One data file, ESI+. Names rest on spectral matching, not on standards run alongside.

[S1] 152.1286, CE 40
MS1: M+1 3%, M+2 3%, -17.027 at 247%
    59.049; 52.1 (C3H7O+)
    73.065; 100.0 (C4H9O+)
    81.012; 3.1
    89.060; 33.4 (C4H9O2+)
    90.063; 3.3
    117.091; 10.6 (C6H13O2+)
    134.096; 3.8
    135.102; 25.6 (C6H15O3+)
Result: Likely formula C6H14O3 ([M+NH4]+, ion C6H18NO3+). Class: Organooxygen compounds. RT 14.0 min.
Possible structures for C6H14O3 [M+NH4]+ (probability): 60% 2-(2-Ethoxyethoxy)ethanol, CCOCCOCCO; 40% not listed

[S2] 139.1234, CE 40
    70.065; 3.6 (C4H8N+)
    98.097; 5.0 (C6H12N+)
    111.092; 16.7 (C6H11N2+)
    135.936; 3.6
    139.123; 100.0 (C8H15N2+ (precursor))
Result: Ion formula C8H15N2+; adduct and structure open. RT 14.0 min.

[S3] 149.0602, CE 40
    56.012; 3.5
    65.039; 45.7 (C5H5+)
    93.034; 16.6 (C6H5O+)
    105.034; 6.6 (C7H5O+)
    111.045; 9.7 (C6H7O2+)
    121.029; 100.0 (C7H5O2+)
    121.040; 32.8
    149.060; 10.1 (C9H9O2+ (precursor))
Result: Ion formula C9H9O2+; adduct and structure open. RT 14.0 min.
Possible structures for C9H10O3 [M+H-H2O]+ (probability): 20% Ethyl salicylate, CCOC(=O)c1ccccc1O; 3% 2-Ethoxybenzoic acid, CCOc1ccccc1C(=O)O; 77% not listed

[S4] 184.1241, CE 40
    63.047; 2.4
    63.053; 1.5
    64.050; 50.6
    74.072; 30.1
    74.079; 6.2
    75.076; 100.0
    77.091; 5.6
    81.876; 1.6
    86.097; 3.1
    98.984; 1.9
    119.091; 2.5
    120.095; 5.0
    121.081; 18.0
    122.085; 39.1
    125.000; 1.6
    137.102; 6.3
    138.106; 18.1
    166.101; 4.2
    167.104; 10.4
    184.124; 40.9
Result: Not annotated. RT 14.0 min.

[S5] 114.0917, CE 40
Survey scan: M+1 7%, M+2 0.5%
    69.070; 89.8 (C5H9+)
    70.065; 100.0 (C4H8N+)
    70.074; 36.5
    74.938; 53.4
    80.058; 84.7
    87.053; 36.3
    97.065; 36.1 (C6H9O+)
    98.061; 69.9 (C5H8NO+)
    98.068; 31.7
Result: Likely formula C6H11NO ([M+H]+, ion C6H12NO+). RT 14.0 min.
Possible structures for C6H11NO [M+H]+ (probability): 7% Caprolactam, OC1=NCCCCC1; 3% 5-iminohexan-2-one, CC(=N)CCC(C)=O; 90% not listed

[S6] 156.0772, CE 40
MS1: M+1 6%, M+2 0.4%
    82.053; 1.6
    83.061; 7.0 (C4H7N2+ (*Cc1cnc[nH]1))
    93.045; 4.5 (C5H5N2+)
    95.061; 6.7 (C5H7N2+)
    110.072; 100.0 (C5H8N3+ histidine immonium)
    156.077; 19.9 (C6H10N3O2+ (precursor))
Result: Level 2: histidine | C6H9N3O2 | [M+H]+ | NC(Cc1cnc[nH]1)C(=O)O. Class: Organic acids and derivatives / Carboxylic acids and derivatives. RT 14.0 min.

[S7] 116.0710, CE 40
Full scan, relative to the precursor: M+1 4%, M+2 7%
    53.076; 3.0
    70.065; 100.0 (C4H8N+)
    72.081; 3.2
    74.938; 35.5
    76.112; 3.3
    87.053; 27.5
    92.948; 14.6
    116.071; 34.1 (C5H10NO2+ (precursor))
Result: Ion formula C5H10NO2+; adduct and structure open. Class: Carboxylic acids and derivatives. Possibly formed in the source. RT 14.0 min.

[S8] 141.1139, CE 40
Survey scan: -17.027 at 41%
    51.062; 17.9
    68.082; 17.9
    85.077; 56.7 (C4H9N2+)
    98.072; 30.7 (C4H8N3+)
    112.087; 90.1 (C5H10N3+)
    141.114; 100.0 (C6H13N4+ (precursor))
Result: Likely formula C6H12N4 ([M+H]+, ion C6H13N4+). RT 14.1 min.
Possible structures for C6H12N4 [M+H]+ (probability): 43% 1,3,5,7-tetrazatricyclo[5.1.1.13,5]decane, C1N2CN1CN1CN(C1)C2; 38% Methenamine, C1N2CN3CN1CN(C2)C3; 3% 1,3,5-triazatricyclo[3.3.1.03,7]nonan-7-amine, NC12CN3CN(CN1C3)C2; 16% not listed

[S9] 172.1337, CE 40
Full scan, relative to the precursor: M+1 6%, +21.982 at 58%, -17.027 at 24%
    55.055; 9.4 (C4H7+)
    57.034; 2.4
    57.070; 3.1
    59.050; 4.7 (C3H7O+)
    67.055; 60.6 (C5H7+)
    69.070; 3.3
    70.066; 7.6
    71.049; 4.7 (C4H7O+)
    81.070; 8.9 (C6H9+)
    83.050; 2.8
    83.086; 8.3 (C6H11+)
    85.065; 3.1
    91.055; 3.5
    93.070; 3.1
    95.086; 9.7 (C7H11+)
    98.097; 1.9
    101.061; 3.9
    108.081; 1.8
    109.065; 2.3
    109.102; 100.0 (C8H13+)
    111.045; 5.6
    111.081; 3.9
    118.065; 1.7
    119.086; 5.8 (C9H11+)
    124.087; 2.1
    125.108; 2.2
    126.092; 5.6
    126.111; 22.5
    127.076; 1.5
    127.112; 1.6
    137.097; 5.2 (C9H13O+)
    146.060; 2.6
    149.007; 1.5
    155.059; 2.6
    155.071; 4.4
    155.107; 19.2 (C9H15O2+)
Result: Ion formula C9H18NO2+; adduct and structure open. RT 14.1 min.

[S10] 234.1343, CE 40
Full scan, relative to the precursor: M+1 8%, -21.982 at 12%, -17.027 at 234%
    55.055; 3.8
    57.070; 2.5
    83.049; 12.1 (C5H7O+)
    89.060; 4.5 (C4H9O2+)
    101.060; 6.8 (C5H9O2+)
    111.045; 30.9 (C6H7O2+)
    112.074; 2.8
    127.076; 2.7
    129.055; 5.0 (C6H9O3+)
    144.994; 15.1
    155.071; 33.2 (C8H11O3+)
    173.082; 39.5 (C8H13O4+)
    178.123; 4.4
    199.097; 4.1 (C10H15O4+)
    217.108; 100.0 (C10H17O5+)
    218.156; 2.0
Result: Ion formula C10H20NO5+; adduct and structure open. RT 14.1 min.

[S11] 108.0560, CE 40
    73.881; 1.1
    80.050; 4.1
    81.045; 100.0 (C4H5N2+)
    93.058; 1.9
    108.056; 50.6 (C5H6N3+ (precursor))
Result: Likely formula C5H5N3 ([M+H]+, ion C5H6N3+). RT 14.1 min.
Possible structures for C5H5N3 [M+H]+ (probability): 18% 2-(1H-imidazol-5-yl)acetonitrile, N#CCc1cnc[nH]1; 82% not listed

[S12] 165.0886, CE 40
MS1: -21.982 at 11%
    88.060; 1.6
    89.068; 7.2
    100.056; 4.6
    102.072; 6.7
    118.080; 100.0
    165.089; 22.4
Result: No confident match or formula. RT 14.1 min.

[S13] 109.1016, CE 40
    56.000; 5.4
    67.055; 80.5 (C5H7+)
    68.050; 6.1
    81.045; 9.0
    81.070; 32.7 (C6H9+)
    82.048; 15.8
    83.061; 29.0
    93.045; 17.4
    109.102; 100.0 (C8H13+ (precursor))
Result: Ion formula C8H13+; adduct and structure open. RT 14.1 min.

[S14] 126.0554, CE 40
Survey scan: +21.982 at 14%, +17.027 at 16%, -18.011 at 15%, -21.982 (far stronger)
    80.050; 9.6 (C5H6N+)
    85.076; 14.9
    108.045; 25.0 (C6H6NO+)
    109.076; 15.2
    126.055; 100.0 (C6H8NO2+ (precursor))
Result: Ion formula C6H8NO2+; adduct and structure open. RT 14.1 min.

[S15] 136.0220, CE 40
    77.039; 0.9 (C6H5+)
    79.052; 0.8
    91.084; 5.2
    109.011; 6.9 (C6H5S+)
    118.080; 1.4
    136.022; 100.0 (C7H6NS+ (precursor))
Result: Ion formula C7H6NS+; adduct and structure open. Class: Benzothiazoles. RT 14.1 min.

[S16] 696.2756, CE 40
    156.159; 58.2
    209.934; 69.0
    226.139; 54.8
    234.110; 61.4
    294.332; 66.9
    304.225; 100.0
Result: No annotation. RT 14.1 min.

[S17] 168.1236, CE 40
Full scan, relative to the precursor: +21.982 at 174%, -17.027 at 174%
    55.076; 5.6
    71.086; 14.0 (C5H11+)
    89.060; 100.0 (C4H9O2+)
    98.061; 39.0
    99.880; 5.5
    106.969; 5.7
    107.071; 6.5 (C4H11O3+)
    107.086; 6.4
    123.011; 34.1
    124.086; 8.3
    133.086; 10.1 (C6H13O3+)
    151.097; 52.8 (C6H15O4+)
Result: Ion formula C6H18NO4+; adduct and structure open. Class: Organooxygen compounds. RT 14.1 min.

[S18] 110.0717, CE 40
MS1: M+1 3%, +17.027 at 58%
    56.050; 5.7 (C3H6N+)
    60.936; 1.8
    81.045; 3.4 (C4H5N2+)
    82.053; 3.2
    83.061; 48.5 (C4H7N2+)
    93.045; 36.5 (C5H5N2+)
    110.072; 100.0 (C5H8N3+ (precursor))
Result: Ion formula C5H8N3+; adduct and structure open. RT 14.1 min.

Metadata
Instrument: Thermo Q Exactive HF-X Orbitrap
Run type: pooled QC
Method: positive ion data-dependent MS/MS
Sample metadata: chromatography: HILIC; SeQuant ZIC- pHILIC (150 x 2.1mm,5um); material: Blood (serum)
Study: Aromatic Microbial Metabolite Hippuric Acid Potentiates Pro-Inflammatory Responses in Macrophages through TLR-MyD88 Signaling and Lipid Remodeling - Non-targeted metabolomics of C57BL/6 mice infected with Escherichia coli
